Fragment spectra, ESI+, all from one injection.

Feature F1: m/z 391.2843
99.0459   457, 109.0983   1033, 119.0825   695, 145.1005   2810 [C11H13+], 147.1151   1142, 149.0233   566 [C8H5O3+], 149.1031   486, 159.1147   893, 161.1337   774, 199.1474   904 [C15H19+], 201.1605   923, 213.1663   486, 215.1797   804 [C16H23+], 229.1625   447, 247.1702   725 [C16H23O2+], 255.2141   685, 297.2324   486, 309.2577   4985 [C23H33+ (CH6O4 lost)], 327.2697   646 [C23H35O+ (CH2O2 + H2O lost)], 337.2497   2433 [C24H33O+ (3 H2O lost)], 355.2601   7963 [C24H35O2+ (2 H2O lost)], 356.2677   1827, 371.2598   467, 373.2739   9999 [C24H37O3+ (H2O lost)], 374.2779   1520, 375.2815   893, 389.2643   735, 391.2835   2690 [C24H39O4+ precursor]
Tentative: 12-Ketolithocholic acid (C24H38O4, [M+H]+), CC(CCC(=O)O)C1CCC2C3CCC4CC(O)CCC4(C)C3CC(=O)C12C, or a close isomer. RT = 5.1 min

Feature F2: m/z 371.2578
95.0860   345, 121.0648   9999 [C8H9O+], 122.0683   626, 123.1171   223, 135.0799   522 [C9H11O+], 135.1169   201, 147.0800   1933 [C10H11O+], 161.0954   1182 [C11H13O+], 173.0956   643 [C12H13O+], 175.1112   414 [C12H15O+], 175.1474   211, 181.1233   227, 187.1113   202, 201.1633   648 [C15H21+], 219.1738   796 [C15H23O+], 237.1839   702 [C15H25O2+], 249.1848   496 [C16H25O2+], 263.2011   303, 335.2367   1739 [C24H31O+ (2 H2O lost)], 336.2409   380, 353.2469   2394 [C24H33O2+ (H2O lost)], 354.2502   565, 371.2579   3108 [C24H35O3+ precursor]
Ion formula C24H35O3+; adduct and structure open. RT = 5.7 min

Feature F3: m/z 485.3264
109.0701   815, 119.0849   1258 [C9H11+], 124.0277   851, 130.0748   922, 135.0818   1258, 155.0844   833 [C12H11+], 161.1352   745, 169.0986   1205, 185.1354   993, 187.1493   1188, 217.1199   1915, 234.1600   762, 235.1662   1028, 299.1951   1277, 313.2724   5532 [C19H37O3+], 344.2266   727, 383.1625   993, 419.1802   3015, 421.3106   1294 [C29H41O2+ (CH2O2 + H2O lost)], 426.3156   745, 437.1872   1614, 439.3459   1046, 447.3679   745, 449.3022   2269 [C30H41O3+ (2 H2O lost)], 467.3138   9999 [C30H43O4+ (H2O lost)], 468.3177   3581, 469.3237   1454, 485.3260   9042 [C30H45O5+ precursor]
Ion formula C30H45O5+; adduct and structure open. RT = 5.6 min

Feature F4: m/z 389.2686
97.0650   1229 [C6H9O+], 109.0649   1295 [C7H9O+], 121.0631   314, 123.0815   326, 131.0894   263, 135.1198   266, 145.1020   377, 147.1158   297 [C11H15+], 161.0949   229 [C11H13O+], 161.1308   232, 173.1335   306, 215.1407   331, 223.1462   221, 227.1803   272 [C17H23+], 239.1393   212, 255.1695   258, 307.2411   232 [C23H31+ (CH6O4 lost)], 325.2550   261, 327.2654   263, 335.2382   734 [C24H31O+ (3 H2O lost)], 353.2486   1532 [C24H33O2+ (2 H2O lost)], 354.2498   272, 355.2637   351, 371.2558   1611 [C24H35O3+ (H2O lost)], 372.2607   348, 373.2672   450, 387.2556   363, 389.2664   9999 [C24H37O4+ precursor]
C24H37O4+; most likely C24H36O4 as [M+H]+. No structure assigned. Likely class: Steroids and steroid derivatives. RT = 4.9 min.
Chance of each structure for C24H36O4 [M+H]+: 12beta-Hydroxy-3-oxochol-4-en-24-oic Acid, CC(CCC(=O)O)C1CCC2C3CCC4=CC(=O)CCC4(C)C3CC(O)C12C, p=34% | 7alpha-hydroxy-3-oxochol-4-en-24-oate, CC(CCC(=O)O)C1CCC2C3C(O)CC4=CC(=O)CCC4(C)C3CCC12C, p=7% | CC(CCC(=O)O)C1CCC2C3CCC4=CC(=O)CCC4(C)C3(O)CCC12C, p=4% | 6beta-Hydroxy-3-oxochol-4-en-24-oic Acid, CC(CCC(=O)O)C1CCC2C3CC(O)C4=CC(=O)CCC4(C)C3CCC12C, p=4% | none of these, p=51%

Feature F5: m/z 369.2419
95.0861   259, 107.0859   279, 119.0855   300, 121.0646   9999 [C8H9O+], 122.0693   785, 135.0805   460 [C9H11O+], 135.1163   2274 [C10H15+], 136.1204   251, 147.0785   1477, 147.1153   465, 161.0956   967 [C11H13O+], 161.1335   253, 173.0972   1018, 175.1498   243, 189.1619   709, 215.1794   333, 217.1592   237, 229.1585   246, 231.1742   239, 235.1666   620, 261.1837   265, 269.1893   2778 [C19H25O+], 270.1939   602, 323.2345   912 [C23H31O+ (CH2O2 lost)], 324.2419   374, 333.2193   500 [C24H29O+ (2 H2O lost)], 351.2299   1374 [C24H31O2+ (H2O lost)], 369.2424   3254 [C24H33O3+ precursor]
Ion formula C24H33O3+; adduct and structure open. RT = 5.5 min

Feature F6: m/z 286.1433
112.0760   163 [C6H10NO+ (*C(=O)N1CCCCC1)], 115.0545   808 [C9H7+], 135.0430   1235 [C8H7O2+], 136.0486   188, 143.0489   591 [C10H7O+], 159.0442   216 [C10H7O2+], 171.0445   635 [C11H7O2+], 173.0607   378, 201.0537   5527 [C12H9O3+ (*C(=O)C=CC=Cc1ccc2c(c1)OCO2)], 202.0573   829, 286.1435   9999 [C17H20NO3+ precursor]
Putatively Piperine (C17H19NO3, [M+H]+): C(=O)(C=CC=Cc1ccc2c(c1)OCO2)N1CCCCC1. (Alkaloids and derivatives). RT = 5.0 min

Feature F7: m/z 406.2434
79.0550   243, 91.0520   286, 93.0711   872, 97.0993   229, 107.0864   1029, 108.0906   286, 109.0976   229, 119.0880   243, 121.1028   829, 136.1205   229, 147.1156   643 [C11H15+], 149.1319   9999 [C11H17+], 150.1346   1752, 165.1277   293, 167.1422   622 [C11H19O+], 185.1593   222, 189.1657   679, 209.1556   608, 251.1710   257, 267.2024   429, 269.1731   729 [C15H25O4+], 327.2106   486, 328.2023   200, 329.1577   422 [C16H25O7+ (C3H11NO lost)], 329.1947   4416 [C17H29O6+ (C2H7NO2 lost)], 330.1963   901, 337.2486   214, 397.2902   222
C19H36NO8+; most likely C19H32O8 as [M+NH4]+. No structure assigned. RT = 5.2 min

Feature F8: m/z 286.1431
86.0955   145 [C5H12N+ (*N1CCCCC1)], 115.0547   715 [C9H7+], 135.0435   1357 [C8H7O2+], 143.0488   759 [C10H7O+], 151.0996   202, 171.0448   781 [C11H7O2+], 173.0598   271 [C11H9O2+ (*C=CC=Cc1ccc2c(c1)OCO2)], 201.0542   6083 [C12H9O3+ (*C(=O)C=CC=Cc1ccc2c(c1)OCO2)], 202.0564   917, 286.1430   9999 [C17H20NO3+ precursor]
Piperine, C17H19NO3, [M+H]+, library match (level 2). SMILES C(C=Cc1ccc2c(c1)OCO2)=CC(=O)N1CCCCC1. RT = 5.0 min

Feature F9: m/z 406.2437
79.0581   218, 81.0696   218, 93.0692   363, 107.0849   1191 [C8H11+], 109.1032   203, 121.1014   523 [C9H13+], 130.0818   269, 135.1195   225, 149.1324   9999 [C11H17+], 150.1351   1627, 166.0436   218, 193.0870   232, 197.1283   218, 209.1577   545, 220.9797   363, 269.1761   886, 270.1767   254, 319.2792   247, 329.1952   5039 [C17H29O6+ (C2H7NO2 lost)], 330.1989   900, 349.2085   269, 382.0105   218, 382.0946   254, 389.0970   290
C19H36NO8+; most likely C19H32O8 as [M+NH4]+. No structure assigned. RT = 5.3 min

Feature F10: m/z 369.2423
81.0709   415, 93.0708   439, 119.0850   304 [C9H11+], 121.0648   9999 [C8H9O+], 122.0681   997, 133.0650   291 [C9H9O+], 133.1038   319, 135.0799   637 [C9H11O+], 135.1161   1632, 147.0809   1440 [C10H11O+], 147.1159   403 [C11H15+], 149.1322   289 [C11H17+], 161.0949   942 [C11H13O+], 161.1324   319 [C12H17+], 173.0953   1374 [C12H13O+], 175.1087   376, 187.1124   397 [C13H15O+], 189.1634   688 [C14H21+], 215.1777   302, 217.1606   557, 235.1678   665 [C15H23O2+], 269.1894   2893 [C19H25O+], 270.1953   630, 323.2355   1036, 333.2219   593 [C24H29O+ (2 H2O lost)], 351.2319   1341 [C24H31O2+ (H2O lost)], 352.2338   307, 369.2429   3506 [C24H33O3+ precursor]
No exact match. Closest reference: testolactone, CC12CCC3C(CC=C4CC(=O)C=CC43C)C1CCC(=O)O2 ([M+H]+ 301.1798), shifted by +68.0626 (+C5H8). Ion C24H33O3+, neutral C24H32O3. The scaffold is a hypothesis. RT = 5.5 min

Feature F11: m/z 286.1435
112.0752   289 [C6H10NO+ (*C(=O)N1CCCCC1)], 115.0540   1720 [C9H7+], 135.0443   1827 [C8H7O2+], 143.0495   1341 [C10H7O+], 151.1008   277, 159.0468   372, 161.0564   202, 171.0425   890, 172.0441   170, 173.0583   866 [C11H9O2+ (*C=CC=Cc1ccc2c(c1)OCO2)], 201.0545   7568 [C12H9O3+ (*C(=O)C=CC=Cc1ccc2c(c1)OCO2)], 202.0578   1211, 233.1399   152, 286.1430   9999 [C17H20NO3+ precursor]
C17H19NO3, seen as [M+H]+. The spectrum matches Piperine, C1Oc2ccc(C=CC=CC(=O)N3CCCCC3)cc2O1 (MSI level 2). Class: Alkaloids and derivatives. RT = 5.0 min

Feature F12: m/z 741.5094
121.0646   3733 [C8H9O+], 122.0673   389, 135.0792   366, 147.0802   737 [C10H11O+], 159.0794   204, 161.0970   716, 173.0957   352, 175.1117   218, 187.1124   259, 201.1634   483 [C15H21+], 219.1757   591, 237.1810   419, 249.1861   374, 263.1991   417 [C17H27O2+], 335.2362   1159 [C24H31O+], 336.2414   345, 353.2477   2119 [C24H33O2+], 354.2523   479, 371.2573   9999 [C24H35O3+], 372.2619   2428, 373.2671   334
Ion formula C48H69O6+; adduct and structure open. Likely class: Steroids and steroid derivatives. RT = 5.7 min

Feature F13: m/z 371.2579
81.0708   247, 95.0867   374, 109.1017   247, 121.0646   9999 [C8H9O+], 121.1005   259, 122.0678   699, 135.0806   979 [C9H11O+], 135.1169   359, 147.0802   2228 [C10H11O+], 148.0841   211, 149.1324   214, 161.0962   1294 [C11H13O+], 173.0964   680 [C12H13O+], 175.1118   403 [C12H15O+], 175.1467   204, 187.1111   253, 201.1264   244, 201.1641   437 [C15H21+], 219.1744   923 [C15H23O+], 237.1840   710 [C15H25O2+], 249.1855   568 [C16H25O2+], 263.2001   317, 335.2366   1876 [C24H31O+ (2 H2O lost)], 336.2393   545, 353.2468   2619 [C24H33O2+ (H2O lost)], 354.2489   525, 371.2574   3276 [C24H35O3+ precursor]
Ion formula C24H35O3+; adduct and structure open. Likely class: Steroids and steroid derivatives. RT = 5.7 min

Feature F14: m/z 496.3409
104.1031   509, 109.0680   509, 124.9798   465, 125.0014   1875, 129.0660   538, 135.1216   407, 138.1338   538, 147.0811   436 [C10H11O+], 162.8853   421, 175.1490   828, 184.0729   9999 [C5H15NO4P+], 185.0761   698, 304.1982   436, 325.2705   1715, 326.2726   1105, 327.2895   1991 [C20H39O3+], 353.1754   378, 375.2141   756, 385.1669   465, 397.1063   378, 403.1483   480, 419.1974   480, 422.9028   392, 435.2414   872, 435.3026   450, 477.3115   567, 481.3396   450, 496.3339   2514 [C24H51NO7P+ precursor]
Ion formula C24H51NO7P+; adduct and structure open. Likely class: Glycerophospholipids. RT = 5.7 min

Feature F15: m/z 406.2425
76.9676   286, 77.0462   229, 83.0865   269, 93.0689   735 [C7H9+], 107.0845   1339 [C8H11+], 121.1005   1216 [C9H13+], 149.1316   9999 [C11H17+], 150.1177   237, 150.1375   653, 151.1403   220, 152.1187   310, 167.1417   685 [C11H19O+], 181.0991   237, 207.1733   424 [C14H23O+], 225.1785   212, 255.2125   359, 269.1790   1241, 329.1467   220, 329.1943   5566 [C17H29O6+ (C2H7NO2 lost)], 330.1997   1045, 350.2051   310, 392.1514   204
C19H36NO8+; most likely C19H32O8 as [M+NH4]+. No structure assigned. Likely class: Carboxylic acids and derivatives. RT = 5.3 min

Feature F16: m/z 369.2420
121.0650   9999 [C8H9O+], 121.1018   472 [C9H13+], 122.0664   696, 135.0822   539, 135.1164   3056 [C10H15+], 136.1223   853, 147.0790   2220, 147.1162   597 [C11H15+], 161.0934   572, 173.0992   1301, 175.1104   563 [C12H15O+], 187.1497   489, 189.1623   1110 [C14H21+], 190.1609   472, 211.1494   737, 217.1594   472 [C15H21O+], 235.1652   621, 247.1674   489 [C16H23O2+], 269.1898   4035 [C19H25O+], 270.1881   638, 323.2361   1383 [C23H31O+ (CH2O2 lost)], 327.2014   870, 333.2197   862 [C24H29O+ (2 H2O lost)], 345.2074   1424, 351.2351   2080, 367.1832   514, 367.2271   588, 369.2401   3381 [C24H33O3+ precursor]
C24H33O3+; most likely C24H32O3 as [M+H]+. No structure assigned. RT = 5.5 min.
Chance of each structure for C24H32O3 [M+H]+: CC(C=CC(=O)O)C1CCC2C3CCC4=CC(=O)C=CC4(C)C3CCC12C, p=47% | none of these, p=53%

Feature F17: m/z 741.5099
121.0647   3720 [C8H9O+], 122.0683   367, 135.0824   288, 147.0819   906, 161.0953   513 [C11H13O+], 173.0969   278, 201.1637   547 [C15H21+], 219.1727   470 [C15H23O+], 237.1851   367, 249.1844   498 [C16H25O2+], 263.2026   313, 335.2362   1048 [C24H31O+], 336.2387   270, 353.2477   1817 [C24H33O2+], 354.2514   765, 371.2571   9999 [C24H35O3+], 372.2617   2539, 373.2679   230
Ion formula C48H69O6+; adduct and structure open. Likely class: Steroids and steroid derivatives. RT = 5.7 min

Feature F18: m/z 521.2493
81.0710   385, 87.0604   418, 110.1046   440, 119.0848   528 [C9H11+], 127.1101   352, 136.0392   4938 [C7H6NO2+], 137.0385   616, 155.1049   6401, 164.0337   9999 [C8H6NO3+], 182.0452   374, 219.0761   2683 [C11H11N2O3+], 227.0658   363, 247.0713   6635 [C12H11N2O4+], 248.0743   1265, 257.1307   374, 257.1717   1782, 258.1766   858, 265.0495   517 [C16H9O4+], 265.0796   4377, 266.0779   649, 267.2995   352, 273.1624   528 [C21H21+], 294.2256   440, 297.1809   363, 439.1836   352, 469.3285   440, 501.3148   506, 519.3314   825
C26H37N2O9+; most likely C26H36N2O9 as [M+H]+. No structure assigned. Likely class: Benzene and substituted derivatives. RT = 5.5 min

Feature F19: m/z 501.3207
101.0605   827 [C5H9O2+], 110.9449   945, 118.0714   728, 118.0854   1260, 121.1009   1240 [C9H13+], 135.1186   728, 157.1027   728, 173.1310   1614, 187.1143   787, 188.1539   1437, 197.1343   1260, 209.1314   945 [C16H17+], 213.1166   906, 355.2261   1456 [C23H31O3+], 355.2584   728, 383.1899   787, 391.2286   925, 399.2084   709, 409.2986   866, 429.2826   1083, 443.4818   846, 463.3531   984, 465.3229   886, 466.3039   1437 [C30H42O4+•], 483.3089   9999 [C30H43O5+ (H2O lost)], 484.3245   4074, 499.3155   709, 501.3232   7753 [C30H45O6+ precursor]
Ion formula C30H45O6+; adduct and structure open. RT = 5.1 min

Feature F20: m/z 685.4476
121.0652   1612 [C8H9O+], 135.0803   207, 135.1167   713 [C10H15+], 147.0805   367, 161.0962   295, 163.1476   308, 173.0981   204, 267.1754   251, 269.1897   1598 [C19H25O+], 270.1911   251, 297.2209   1106 [C21H29O+], 307.2043   348, 325.2146   1163 [C22H29O2+], 326.2206   216, 343.2270   9999 [C22H31O3+], 344.2302   2193, 345.2322   242
Ion formula C44H61O6+; adduct and structure open. Likely class: Steroids and steroid derivatives. RT = 5.0 min

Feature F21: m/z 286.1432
84.0818   106, 112.0757   303 [C6H10NO+ (*C(=O)N1CCCCC1)], 115.0542   609 [C9H7+], 135.0439   1235 [C8H7O2+], 143.0487   490 [C10H7O+], 159.0439   170 [C10H7O2+], 171.0437   727 [C11H7O2+], 173.0592   306 [C11H9O2+ (*C=CC=Cc1ccc2c(c1)OCO2)], 201.0542   4936 [C12H9O3+ (*C(=O)C=CC=Cc1ccc2c(c1)OCO2)], 202.0557   708, 286.1427   9999 [C17H20NO3+ precursor]
Level 2: Piperine | C17H19NO3 | [M+H]+ | O=C(C=CC=Cc1ccc2c(c1)OCO2)N1CCCCC1. (Alkaloids and derivatives). RT = 5.0 min

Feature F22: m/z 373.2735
105.0691   975 [C8H9+], 119.0790   862, 121.0648   726 [C8H9O+], 144.0968   1020, 159.1124   793, 164.1454   703, 169.0991   1157, 175.1431   726, 195.1436   726, 205.1210   771 [C13H17O2+], 226.1660   1043, 227.1829   884, 234.1945   726, 247.1626   839, 255.1259   726, 260.1833   771, 261.1912   998, 299.1825   816, 303.2255   816, 313.2090   884, 327.2782   793, 337.2506   1315 [C24H33O+ (2 H2O lost)], 338.2584   2881 [C24H34O+•], 353.2454   884, 355.2625   9999 [C24H35O2+ (H2O lost)], 356.2682   1496, 371.2595   839, 373.2743   5917 [C24H37O3+ precursor]
Ion formula C24H37O3+; adduct and structure open. RT = 5.2 min

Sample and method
Organism or sample type: Homo sapiens
Instrument: maXis
Study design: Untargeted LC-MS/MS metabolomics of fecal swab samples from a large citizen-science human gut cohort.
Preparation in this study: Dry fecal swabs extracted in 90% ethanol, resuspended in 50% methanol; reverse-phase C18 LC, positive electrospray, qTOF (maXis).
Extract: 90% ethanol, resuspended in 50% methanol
Material: feces
Clinical group: unhealthy (not otherwise specified)
Title: AmericanGut3K dataset
Keywords: Fecal
